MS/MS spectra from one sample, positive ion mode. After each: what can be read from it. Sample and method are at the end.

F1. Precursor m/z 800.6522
strong (>30%): 758.572 800.654 [C46H91NO7P+ (precursor)]
medium (5-30%): 184.073 [C5H15NO4P+] 617.584 [C41H77O3+ (loss of C5H14NO4P)]
weak (<5%): 643.525
Annotation: Lipid: PC O-38:2 (C46H90NO7P, [M+H]+). tR 484 s.

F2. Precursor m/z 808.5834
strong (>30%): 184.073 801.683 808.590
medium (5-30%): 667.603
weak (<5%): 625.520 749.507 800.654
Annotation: No confident match or formula. tR 485 s.

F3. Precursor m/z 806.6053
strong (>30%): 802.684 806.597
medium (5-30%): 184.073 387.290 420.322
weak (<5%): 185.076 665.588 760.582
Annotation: Unassigned. tR 487 s.

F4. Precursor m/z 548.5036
strong (>30%): 149.060 [C9H9O2+] 167.070 [C9H11O3+] 419.353 [C27H47O3+ (loss of C8H19N)] 475.415 [C31H55O3+ (loss of C4H11N)] 548.505 [C35H66NO3+ (precursor)]
medium (5-30%): 107.050 [C7H7O+] 163.112 [C11H15O+] 531.478 [C35H63O3+ (loss of NH3)]
weak (<5%): 205.122 [C13H17O2+] 219.174 [C15H23O+]
Annotation: Composition C35H66NO3+; not identified further. Likely class: Fatty Acyls. tR 491 s.

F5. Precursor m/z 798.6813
strong (>30%): 618.619 [C41H80NO2+ (loss of C6H12O6)] 780.673 [C47H90NO7+ (loss of H2O)] 798.679 [C47H92NO8+ (precursor)]
medium (5-30%): 264.267 [C18H34N+] 391.284 [C24H39O4+] 600.606 [C41H78NO+ (loss of C6H14O7)] 636.628 [C41H82NO3+ (loss of C6H10O5)] 668.589 750.559
weak (<5%): 149.023 250.252 588.610 628.604 657.621
Annotation: Likely formula C47H91NO8 ([M+H]+, ion C47H92NO8+). Likely class: Sphingolipids. tR 492 s.

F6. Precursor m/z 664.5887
strong (>30%): 629.549 [C41H73O4+ (loss of H2O + NH3)] 630.579 664.596
medium (5-30%): 337.274 [C21H37O3+] 339.289 [C21H39O3+] 365.304 [C23H41O3+] 367.319 [C23H43O3+] 496.271 569.434 608.392 647.556 [C41H75O5+ (loss of NH3)]
weak (<5%): 630.442 630.476 646.610
Annotation: Level 4: C41H78NO5+. tR 495 s.

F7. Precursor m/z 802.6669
strong (>30%): 776.651 [C44H91NO7P+ (loss of C2H2)] 802.671 [C46H93NO7P+ (precursor)]
medium (5-30%): 184.073 [C5H15NO4P+]
weak (<5%): 661.614 776.578
Annotation: [M+H]+ of PC O-38:1, C46H92NO7P (rule-based lipid annotation). tR 503 s.

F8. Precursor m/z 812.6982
strong (>30%): 632.634 [C42H82NO2+ (loss of C6H12O6)] 794.688 [C48H92NO7+ (loss of H2O)] 812.696 [C48H94NO8+ (precursor)]
medium (5-30%): 184.073 264.269 [C18H34N+] 614.623 [C42H80NO+ (loss of C6H14O7)] 650.644 [C42H84NO3+ (loss of C6H10O5)] 786.602
weak (<5%): 671.629 [C45H83O3+ (loss of C3H11NO5)]
Annotation: Composition C48H94NO8+; not identified further. Likely class: Sphingolipids. tR 506 s.

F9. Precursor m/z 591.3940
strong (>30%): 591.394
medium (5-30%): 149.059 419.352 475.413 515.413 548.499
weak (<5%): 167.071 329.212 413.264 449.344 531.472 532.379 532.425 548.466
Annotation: Unknown. tR 508 s.

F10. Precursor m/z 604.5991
strong (>30%): 604.601 [C40H78NO2+ (precursor)]
medium (5-30%): 250.251 264.268 [C18H34N+] 282.280 [C18H36NO+] 574.586 586.589 [C40H76NO+ (loss of H2O)]
weak (<5%): 88.115 214.152 214.249 236.236 [C16H30N+] 252.268 [C17H34N+] 558.378 562.389
Annotation: Likely formula C40H79NO3 ([M+H-H2O]+, ion C40H78NO2+). Likely class: Sphingolipids. tR 512 s.

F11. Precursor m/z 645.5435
strong (>30%): 605.548 645.543 [C39H74NaO5+ (precursor)]
medium (5-30%): 339.289 341.304 [C21H41O3+] 604.599 630.613 640.590
weak (<5%): 264.267 367.319 586.595 610.585 612.609 623.559 640.623
Annotation: Likely formula C39H74O5 ([M+Na]+, ion C39H74NaO5+). Likely class: Glycerolipids. tR 513 s.

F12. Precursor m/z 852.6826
strong (>30%): 852.685 [C50H95NO7P+ (precursor)]
medium (5-30%): 184.073 [C5H15NO4P+] 833.592 833.694
weak (<5%): 493.389 603.538 [C39H71O4+] 630.610 669.630 711.624 735.738 774.518 793.625 817.687 835.673
Annotation: Lipid: PC O-42:4 (C50H94NO7P, [M+H]+). tR 514 s.

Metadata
Source: Mus musculus
Run details: treatment: maternal Mediterranean diet plus BPA; material: plasma; time: 10 months
Title: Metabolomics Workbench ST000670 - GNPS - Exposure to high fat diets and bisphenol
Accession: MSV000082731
